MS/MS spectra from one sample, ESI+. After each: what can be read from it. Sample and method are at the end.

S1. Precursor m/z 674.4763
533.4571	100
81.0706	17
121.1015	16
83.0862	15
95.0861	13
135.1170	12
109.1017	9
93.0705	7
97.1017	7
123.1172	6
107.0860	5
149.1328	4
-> [M+H]+ of PE 31:2, C36H68NO8P (rule-based lipid annotation). Retention time: 515 s.
Peak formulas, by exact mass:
- 81.0706 C6H9+
- 83.0862 C6H11+
- 93.0705 C7H9+
- 95.0861 C7H11+
- 97.1017 C7H13+
- 107.0860 C8H11+
- 109.1017 C8H13+
- 121.1015 C9H13+
- 123.1172 C9H15+
- 135.1170 C10H15+
- 149.1328 C11H17+
- 533.4571 C34H61O4+

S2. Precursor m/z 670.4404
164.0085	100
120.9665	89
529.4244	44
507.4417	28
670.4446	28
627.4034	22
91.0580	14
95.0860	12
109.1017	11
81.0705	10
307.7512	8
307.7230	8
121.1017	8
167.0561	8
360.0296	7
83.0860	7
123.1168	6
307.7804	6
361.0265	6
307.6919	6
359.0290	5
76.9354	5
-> Lipid PE 29:1 (C34H66NO8P, [M+Na]+); chains and positions are not fixed. Retention time: 515 s.
Peak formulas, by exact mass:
- 81.0705 C6H9+
- 83.0860 C6H11+
- 95.0860 C7H11+
- 109.1017 C8H13+
- 121.1017 C9H13+
- 123.1168 C9H15+
- 164.0085 C2H8NNaO4P+
- 529.4244 C32H58NaO4+
- 627.4034 C32H61NaO8P+ (C2H5N lost)
- 670.4446 C34H66NNaO8P+ (precursor)

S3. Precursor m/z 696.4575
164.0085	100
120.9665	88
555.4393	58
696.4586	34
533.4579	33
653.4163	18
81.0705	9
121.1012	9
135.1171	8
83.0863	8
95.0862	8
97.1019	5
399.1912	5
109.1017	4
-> C36H68NNaO8P+; most likely C36H68NO8P as [M+Na]+. No structure assigned. Likely class: Glycerophospholipids. Retention time: 516 s.
Peak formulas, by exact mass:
- 81.0705 C6H9+
- 83.0863 C6H11+
- 95.0862 C7H11+
- 97.1019 C7H13+
- 109.1017 C8H13+
- 121.1012 C9H13+
- 135.1171 C10H15+
- 164.0085 C2H8NNaO4P+
- 399.1912 C18H33NaO6P+
- 533.4579 C34H61O4+
- 555.4393 C34H60NaO4+
- 653.4163 C34H63NaO8P+ (C2H5N lost)
- 696.4586 C36H68NNaO8P+ (precursor)

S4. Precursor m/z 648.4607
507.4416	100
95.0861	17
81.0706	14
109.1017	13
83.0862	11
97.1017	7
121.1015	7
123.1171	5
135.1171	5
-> Fragments are those of a phosphatidylethanolamine. Mass fits PE 29:1, C34H66NO8P, as [M+H]+. Retention time: 516 s.
Peak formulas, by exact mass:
- 81.0706 C6H9+
- 83.0862 C6H11+
- 95.0861 C7H11+
- 97.1017 C7H13+
- 109.1017 C8H13+
- 121.1015 C9H13+
- 123.1171 C9H15+
- 135.1171 C10H15+
- 507.4416 C32H59O4+

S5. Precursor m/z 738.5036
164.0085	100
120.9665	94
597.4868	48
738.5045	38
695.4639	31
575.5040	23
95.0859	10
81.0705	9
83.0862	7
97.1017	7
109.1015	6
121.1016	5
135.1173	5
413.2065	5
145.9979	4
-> C39H74NNaO8P+; most likely C39H74NO8P as [M+Na]+. No structure assigned. Likely class: Glycerophospholipids. Retention time: 517 s.
Peak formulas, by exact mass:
- 81.0705 C6H9+
- 83.0862 C6H11+
- 95.0859 C7H11+
- 97.1017 C7H13+
- 109.1015 C8H13+
- 121.1016 C9H13+
- 135.1173 C10H15+
- 145.9979 C2H6NNaO3P+
- 164.0085 C2H8NNaO4P+
- 413.2065 C19H35NaO6P+
- 695.4639 C37H69NaO8P+ (C2H5N lost)
- 738.5045 C39H74NNaO8P+ (precursor)

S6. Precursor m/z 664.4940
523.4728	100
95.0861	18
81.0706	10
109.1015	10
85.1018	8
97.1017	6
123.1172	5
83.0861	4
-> Lipid: PE 30:0 (C35H70NO8P, [M+H]+). Retention time: 517 s.
Peak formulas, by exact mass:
- 81.0706 C6H9+
- 83.0861 C6H11+
- 85.1018 C6H13+
- 95.0861 C7H11+
- 97.1017 C7H13+
- 109.1015 C8H13+
- 123.1172 C9H15+
- 523.4728 C33H63O4+

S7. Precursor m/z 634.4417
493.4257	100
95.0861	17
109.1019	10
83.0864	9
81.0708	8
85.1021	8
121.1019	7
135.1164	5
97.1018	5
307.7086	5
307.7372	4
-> PE 28:1, C33H64NO8P, [M+H]+; phosphatidylethanolamine by its class-specific fragments. Retention time: 517 s.
Peak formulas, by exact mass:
- 81.0708 C6H9+
- 83.0864 C6H11+
- 85.1021 C6H13+
- 95.0861 C7H11+
- 97.1018 C7H13+
- 109.1019 C8H13+
- 121.1019 C9H13+
- 135.1164 C10H15+
- 493.4257 C31H57O4+

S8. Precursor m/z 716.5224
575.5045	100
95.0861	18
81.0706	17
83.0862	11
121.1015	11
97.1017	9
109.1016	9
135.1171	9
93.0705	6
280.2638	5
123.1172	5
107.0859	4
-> phosphatidylethanolamine; PE 34:2; C39H74NO8P; [M+H]+. Retention time: 518 s.
Peak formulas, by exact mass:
- 81.0706 C6H9+
- 83.0862 C6H11+
- 93.0705 C7H9+
- 95.0861 C7H11+
- 97.1017 C7H13+
- 107.0859 C8H11+
- 109.1016 C8H13+
- 121.1015 C9H13+
- 123.1172 C9H15+
- 135.1171 C10H15+
- 280.2638 C18H34NO+
- 575.5045 C37H67O4+

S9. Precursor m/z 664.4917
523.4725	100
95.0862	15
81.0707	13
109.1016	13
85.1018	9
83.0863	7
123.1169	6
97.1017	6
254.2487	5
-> Lipid: PE 30:0 (C35H70NO8P, [M+H]+). Retention time: 518 s.
Peak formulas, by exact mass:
- 81.0707 C6H9+
- 83.0863 C6H11+
- 85.1018 C6H13+
- 95.0862 C7H11+
- 97.1017 C7H13+
- 109.1016 C8H13+
- 123.1169 C9H15+
- 254.2487 C16H32NO+
- 523.4725 C33H63O4+

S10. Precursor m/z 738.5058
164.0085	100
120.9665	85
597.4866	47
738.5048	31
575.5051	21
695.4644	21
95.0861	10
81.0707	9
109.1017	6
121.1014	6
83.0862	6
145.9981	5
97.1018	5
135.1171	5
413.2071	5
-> C39H74NNaO8P+; most likely C39H74NO8P as [M+Na]+. No structure assigned. Retention time: 519 s.
Peak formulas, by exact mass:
- 81.0707 C6H9+
- 83.0862 C6H11+
- 95.0861 C7H11+
- 97.1018 C7H13+
- 109.1017 C8H13+
- 121.1014 C9H13+
- 135.1171 C10H15+
- 145.9981 C2H6NNaO3P+
- 164.0085 C2H8NNaO4P+
- 413.2071 C19H35NaO6P+
- 575.5051 C37H67O4+
- 597.4866 C37H66NaO4+
- 695.4644 C37H69NaO8P+ (C2H5N lost)
- 738.5048 C39H74NNaO8P+ (precursor)

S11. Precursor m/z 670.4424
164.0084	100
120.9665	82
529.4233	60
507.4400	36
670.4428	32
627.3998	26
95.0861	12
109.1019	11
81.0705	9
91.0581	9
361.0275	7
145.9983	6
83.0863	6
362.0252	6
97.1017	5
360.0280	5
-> Lipid PE 29:1 (C34H66NO8P, [M+Na]+); chains and positions are not fixed. Retention time: 519 s.
Peak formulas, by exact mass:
- 81.0705 C6H9+
- 83.0863 C6H11+
- 95.0861 C7H11+
- 97.1017 C7H13+
- 109.1019 C8H13+
- 145.9983 C2H6NNaO3P+
- 164.0084 C2H8NNaO4P+
- 529.4233 C32H58NaO4+
- 627.3998 C32H61NaO8P+ (C2H5N lost)
- 670.4428 C34H66NNaO8P+ (precursor)

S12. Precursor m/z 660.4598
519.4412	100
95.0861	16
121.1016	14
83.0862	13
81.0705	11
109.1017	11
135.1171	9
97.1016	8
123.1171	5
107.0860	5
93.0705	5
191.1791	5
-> phosphatidylethanolamine; PE 30:2; C35H66NO8P; [M+H]+. Retention time: 520 s.
Peak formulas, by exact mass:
- 81.0705 C6H9+
- 83.0862 C6H11+
- 93.0705 C7H9+
- 95.0861 C7H11+
- 97.1016 C7H13+
- 107.0860 C8H11+
- 109.1017 C8H13+
- 121.1016 C9H13+
- 123.1171 C9H15+
- 135.1171 C10H15+
- 191.1791 C14H23+
- 519.4412 C33H59O4+

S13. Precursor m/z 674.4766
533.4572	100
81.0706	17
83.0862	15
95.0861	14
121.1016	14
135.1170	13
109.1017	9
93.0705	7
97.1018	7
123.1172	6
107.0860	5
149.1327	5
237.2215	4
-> Lipid: PE 31:2 (C36H68NO8P, [M+H]+). Retention time: 520 s.
Peak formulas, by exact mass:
- 81.0706 C6H9+
- 83.0862 C6H11+
- 93.0705 C7H9+
- 95.0861 C7H11+
- 97.1018 C7H13+
- 107.0860 C8H11+
- 109.1017 C8H13+
- 121.1016 C9H13+
- 123.1172 C9H15+
- 135.1170 C10H15+
- 149.1327 C11H17+
- 237.2215 C16H29O+
- 533.4572 C34H61O4+

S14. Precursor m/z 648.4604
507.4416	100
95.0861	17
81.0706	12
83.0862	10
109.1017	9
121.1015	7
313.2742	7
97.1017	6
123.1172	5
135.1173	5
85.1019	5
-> [M+H]+ of PE 29:1, C34H66NO8P (rule-based lipid annotation). Retention time: 522 s.
Peak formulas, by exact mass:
- 81.0706 C6H9+
- 83.0862 C6H11+
- 85.1019 C6H13+
- 95.0861 C7H11+
- 97.1017 C7H13+
- 109.1017 C8H13+
- 121.1015 C9H13+
- 123.1172 C9H15+
- 135.1173 C10H15+
- 313.2742 C19H37O3+
- 507.4416 C32H59O4+

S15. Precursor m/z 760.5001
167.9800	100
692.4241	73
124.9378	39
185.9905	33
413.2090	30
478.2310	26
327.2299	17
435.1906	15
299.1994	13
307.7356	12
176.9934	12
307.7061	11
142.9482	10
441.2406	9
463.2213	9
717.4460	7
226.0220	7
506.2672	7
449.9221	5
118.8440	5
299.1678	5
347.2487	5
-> Unknown. Retention time: 522 s.

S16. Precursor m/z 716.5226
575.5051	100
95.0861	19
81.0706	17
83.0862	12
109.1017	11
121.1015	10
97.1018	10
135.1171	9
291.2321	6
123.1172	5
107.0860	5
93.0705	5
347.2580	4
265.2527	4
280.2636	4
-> PE 34:2, C39H74NO8P, [M+H]+; phosphatidylethanolamine by its class-specific fragments. Retention time: 523 s.
Peak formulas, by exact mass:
- 81.0706 C6H9+
- 83.0862 C6H11+
- 93.0705 C7H9+
- 95.0861 C7H11+
- 97.1018 C7H13+
- 107.0860 C8H11+
- 109.1017 C8H13+
- 121.1015 C9H13+
- 123.1172 C9H15+
- 135.1171 C10H15+
- 265.2527 C18H33O+
- 280.2636 C18H34NO+
- 291.2321 C19H31O2+
- 347.2580 C22H35O3+
- 575.5051 C37H67O4+

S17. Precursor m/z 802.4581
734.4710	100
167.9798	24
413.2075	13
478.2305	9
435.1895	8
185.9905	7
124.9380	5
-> No annotation. Retention time: 523 s.

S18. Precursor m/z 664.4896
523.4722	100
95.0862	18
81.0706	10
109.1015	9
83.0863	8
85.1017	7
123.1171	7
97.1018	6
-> PE 30:0, C35H70NO8P, [M+H]+; phosphatidylethanolamine by its class-specific fragments. Retention time: 523 s.
Peak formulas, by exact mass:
- 81.0706 C6H9+
- 83.0863 C6H11+
- 85.1017 C6H13+
- 95.0862 C7H11+
- 97.1018 C7H13+
- 109.1015 C8H13+
- 123.1171 C9H15+
- 523.4722 C33H63O4+

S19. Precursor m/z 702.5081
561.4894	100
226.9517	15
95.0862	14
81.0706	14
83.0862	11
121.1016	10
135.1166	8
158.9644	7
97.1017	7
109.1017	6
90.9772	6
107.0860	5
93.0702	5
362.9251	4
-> Lipid: PE 33:2 (C38H72NO8P, [M+H]+). Retention time: 524 s.
Peak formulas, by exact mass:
- 81.0706 C6H9+
- 83.0862 C6H11+
- 93.0702 C7H9+
- 95.0862 C7H11+
- 97.1017 C7H13+
- 107.0860 C8H11+
- 109.1017 C8H13+
- 121.1016 C9H13+
- 135.1166 C10H15+
- 561.4894 C36H65O4+

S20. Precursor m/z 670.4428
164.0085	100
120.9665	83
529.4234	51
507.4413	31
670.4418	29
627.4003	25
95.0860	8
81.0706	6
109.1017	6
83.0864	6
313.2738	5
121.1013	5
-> Lipid PE 29:1 (C34H66NO8P, [M+Na]+); chains and positions are not fixed. Retention time: 525 s.
Peak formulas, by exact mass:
- 81.0706 C6H9+
- 83.0864 C6H11+
- 95.0860 C7H11+
- 109.1017 C8H13+
- 121.1013 C9H13+
- 164.0085 C2H8NNaO4P+
- 313.2738 C19H37O3+
- 529.4234 C32H58NaO4+
- 627.4003 C32H61NaO8P+ (C2H5N lost)
- 670.4418 C34H66NNaO8P+ (precursor)

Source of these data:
Species: Alteromonas
MS platform: Q Exactive
Run details: medium: iron-supplemented medium; genotype: wild type; extract: PPL SPE, acidified to pH 2
Title: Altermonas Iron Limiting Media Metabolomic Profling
Keywords: Altermonas, Petrobactin, Siderophores, Metabolomics
